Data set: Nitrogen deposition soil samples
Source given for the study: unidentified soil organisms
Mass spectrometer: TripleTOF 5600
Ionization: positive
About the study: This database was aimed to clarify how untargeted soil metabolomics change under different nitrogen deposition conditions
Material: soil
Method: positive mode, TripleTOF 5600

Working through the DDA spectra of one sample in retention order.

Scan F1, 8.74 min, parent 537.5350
282.2790	49 = C18H36NO+
265.2531	27 = C18H33O+
256.2635	100 = C16H34NO+
247.2427	25 = C18H31+
177.1644	3
163.1491	4 = C12H19+
149.1334	7 = C11H17+
135.1179	8 = C10H15+
128.1077	4
121.1022	5 = C9H13+
114.0925	5 = C6H12NO+
111.1174	5 = C8H15+
109.1025	5 = C8H13+
102.0924	3
100.0771	3
97.1025	9 = C7H13+
95.0870	6 = C7H11+
88.0772	4 = C4H10NO+
83.0872	7 = C6H11+
81.0714	5 = C6H9+
69.0723	5
Assignment: Ion formula C34H69N2O2+; adduct and structure open. Estimated probability 0.96.

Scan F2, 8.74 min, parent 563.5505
282.2789	100 = C18H36NO+
265.2530	33 = C18H33O+
256.2636	7 = C16H34NO+
247.2427	30 = C18H31+
191.1803	3
177.1649	3
163.1491	5 = C12H19+
149.1330	7 = C11H17+
139.1124	3
135.1171	8 = C10H15+
128.1078	4
123.1171	3
121.1020	6 = C9H13+
114.0919	5 = C6H12NO+
111.1176	6 = C8H15+
109.1023	5 = C8H13+
100.0773	3
97.1025	9 = C7H13+
95.0867	6 = C7H11+
83.0873	8
81.0714	5 = C6H9+
69.0720	5
Assignment: Ion formula C36H71N2O2+; adduct and structure open. Likely class: Fatty Acyls. Estimated probability 1.00.

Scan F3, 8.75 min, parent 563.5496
282.2785	100 = C18H36NO+
265.2523	62 = C18H33O+
247.2417	61 = C18H31+
191.1794	8 = C14H23+
177.1641	9 = C13H21+
163.1484	12 = C12H19+
149.1328	18 = C11H17+
135.1171	20 = C10H15+
128.1076	9 = C7H14NO+
125.0969	6 = C8H13O+
123.1175	7 = C9H15+
121.1018	13 = C9H13+
114.0922	11 = C6H12NO+
111.1168	12 = C8H15+
109.1020	12 = C8H13+
107.0862	7 = C8H11+
100.0766	8 = C5H10NO+
97.1017	17 = C7H13+
95.0865	15 = C7H11+
83.0867	16 = C6H11+
81.0713	11 = C6H9+
69.0720	10
Assignment: Ion formula C36H71N2O2+; adduct and structure open. Likely class: Fatty Acyls. Estimated probability 1.00.

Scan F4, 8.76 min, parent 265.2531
265.2542	78 = precursor
247.2418	41 = C18H31+ (loss of H2O)
163.1465	18
149.1318	32 = C11H17+ (loss of C7H16O)
135.1171	38 = C10H15+ (loss of C8H18O)
125.0903	23
121.0995	44
111.1144	26
109.1027	56 = C8H13+ (loss of C10H20O)
107.0849	23 = C8H11+ (loss of C10H22O)
97.1005	76 = C7H13+ (loss of C11H20O)
97.0674	23
95.0849	100 = C7H11+ (loss of C11H22O)
93.0691	66 = C7H9+ (loss of C11H24O)
91.0548	24 = C7H7+ (loss of C11H26O)
83.0867	76 = C6H11+ (loss of C12H22O)
81.0703	42 = C6H9+ (loss of C12H24O)
79.0560	60 = C6H7+ (loss of C12H26O)
77.0396	22 = C6H5+ (loss of C12H28O)
69.0729	83
67.0552	73 = C5H7+ (loss of C13H26O)
55.0560	62
Assignment: C18H33O+; most likely C18H34O2 as [M+H-H2O]+. No structure assigned. Estimated probability 0.92.

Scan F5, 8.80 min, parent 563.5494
282.2787	100 = C18H36NO+
265.2517	88 = C18H33O+
247.2412	93 = C18H31+
191.1798	13 = C14H23+
177.1636	15 = C13H21+
163.1478	22 = C12H19+
149.1320	29 = C11H17+
142.1227	11 = C8H16NO+
135.1162	30 = C10H15+
128.1070	16 = C7H14NO+
123.1168	13 = C9H15+
121.1007	19 = C9H13+
114.0913	19 = C6H12NO+
111.1149	13
109.1012	18 = C8H13+
107.0855	10 = C8H11+
100.0758	13 = C5H10NO+
97.1007	20 = C7H13+
95.0856	20 = C7H11+
83.0859	17 = C6H11+
81.0705	16 = C6H9+
69.0711	10 = C5H9+
Assignment: Ion formula C36H71N2O2+; adduct and structure open. Estimated probability 1.00.

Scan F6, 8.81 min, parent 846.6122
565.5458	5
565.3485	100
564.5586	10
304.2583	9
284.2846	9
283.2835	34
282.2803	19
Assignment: No confident match or formula.

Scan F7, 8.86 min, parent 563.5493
282.2787	100 = C18H36NO+
265.2518	78 = C18H33O+
247.2413	93 = C18H31+
191.1803	10 = C14H23+
177.1646	12 = C13H21+
163.1488	17 = C12H19+
149.1329	24 = C11H17+
142.1233	9 = C8H16NO+
139.1126	8 = C9H15O+
135.1171	24 = C10H15+
128.1079	13 = C7H14NO+
123.1175	11 = C9H15+
121.1019	16 = C9H13+
114.0924	15 = C6H12NO+
111.1162	18 = C8H15+
109.1021	15 = C8H13+
100.0768	10 = C5H10NO+
97.1015	19 = C7H13+
95.0866	17 = C7H11+
83.0867	15 = C6H11+
81.0715	13 = C6H9+
69.0718	9
Assignment: Ion formula C36H71N2O2+; adduct and structure open. Likely class: Fatty Acyls. Estimated probability 1.00.

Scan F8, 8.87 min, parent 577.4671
415.4139	39
397.4032	15
379.3944	100 = C26H51O+ (loss of C6H14O7)
361.3815	24
283.2823	4
165.1651	3 = C12H21+
151.1486	5 = C11H19+
139.1473	6 = C10H19+
137.1324	8 = C10H17+
125.1342	10 = C9H17+
123.1175	12 = C9H15+
111.1177	18 = C8H15+
109.1019	17 = C8H13+
97.1020	31 = C7H13+
95.0868	15 = C7H11+
85.1022	5
83.0866	17
81.0710	9
71.0877	5
71.0516	4
69.0715	13
67.0577	5
Assignment: C32H64O8, [M+H]+: CC(O)CCCCCCCCCCCCCCCCCCCCCC(O)CCOC1OC(CO)C(O)C(O)C1O or an isomer (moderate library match). The spectrum does not place double bonds or branches. Compound class: Lipids and lipid-like molecules > Fatty Acyls.

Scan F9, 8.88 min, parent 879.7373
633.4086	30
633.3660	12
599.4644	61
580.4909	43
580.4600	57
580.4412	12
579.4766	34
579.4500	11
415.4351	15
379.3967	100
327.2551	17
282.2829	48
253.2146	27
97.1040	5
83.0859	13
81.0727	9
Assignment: Unknown.

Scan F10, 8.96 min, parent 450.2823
223.1324	11 = C13H19O3+
181.0868	49 = C10H13O3+
165.0938	5
163.0780	27
147.0808	66 = C10H11O+
145.0643	12 = C10H9O+
135.0798	6 = C9H11O+
133.0666	100 = C9H9O+
121.0643	21 = C8H9O+
119.0849	11 = C9H11+
107.0575	10
105.0669	8
91.0635	7
91.0527	7 = C7H7+
Assignment: C25H40NO6+; most likely C25H36O6 as [M+NH4]+. No structure assigned. Likely class: Benzene and substituted derivatives. Estimated probability 0.98.

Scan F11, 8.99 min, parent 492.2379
492.2395	100 = precursor
475.3213	13
457.3833	12
419.2642	12
362.1920	18 = C27H24N+ (loss of C2H10O6)
325.1473	15
307.1421	19
277.1254	20 = C19H17O2+
265.1225	19 = C18H17O2+
207.1037	22
189.0921	21 = C12H13O2+
177.0889	12
171.0807	19 = C12H11O+
163.0755	82 = C10H11O2+
159.0815	28 = C11H11O+
147.0804	14 = C10H11O+
145.0641	35 = C10H9O+
133.0644	50 = C9H9O+
121.0655	18 = C8H9O+
107.0492	36 = C7H7O+
105.0713	39 = C8H9+
91.0570	13
Assignment: Ion formula C29H34NO6+; adduct and structure open. Estimated probability 0.99.

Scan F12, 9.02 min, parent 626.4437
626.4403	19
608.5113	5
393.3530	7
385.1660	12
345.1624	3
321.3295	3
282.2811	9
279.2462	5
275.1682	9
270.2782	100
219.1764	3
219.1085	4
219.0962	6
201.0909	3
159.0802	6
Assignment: Unknown.
